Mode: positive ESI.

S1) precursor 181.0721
67.0287	6	C3H3N2+ (C4H6N2O2 lost)
83.0603	9	C4H7N2+ (C3H2N2O2 lost)
108.0556	16	C5H6N3+ (C2H3NO2 lost)
109.0398	7	C5H5N2O+ (C2H4N2O lost)
110.0351	10
110.0714	39	C5H8N3+ (C2HNO2 lost)
113.0346	15	C4H5N2O2+ (C3H4N2 lost)
122.0588	24	C5H6N4+•
123.0424	21	C5H5N3O+•
135.0301	6
135.0663	10	C6H7N4+ (CH2O2 lost)
137.0824	16	C6H9N4+ (CO2 lost)
138.0661	100	C6H8N3O+ (HNCO lost)
139.0686	6
163.0612	30	C7H7N4O+ (H2O lost)
181.0717	60	precursor
Result: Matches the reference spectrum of Theobromine. Formula C7H8N4O2, ion [M+H]+, structure Cn1cnc2c1c(=O)[nH]c(=O)n2C. No standard was run, so an isomer is possible. RT = 43 s

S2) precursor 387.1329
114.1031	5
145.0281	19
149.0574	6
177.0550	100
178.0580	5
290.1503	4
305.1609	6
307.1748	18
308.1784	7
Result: Unknown. RT = 153 s

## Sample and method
Sample origin: Homo sapiens
MS platform: maXis
Study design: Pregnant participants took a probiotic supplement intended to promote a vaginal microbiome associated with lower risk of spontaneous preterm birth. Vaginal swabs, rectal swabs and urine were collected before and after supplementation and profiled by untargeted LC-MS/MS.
Run details: clinical group: pregnant; method: C18 RP-UHPLC, positive, Bruker maXis Impact; material: urine; treatment: after probiotic supplement
Data set: Seed - Probiotic Supplement During Pregnancy
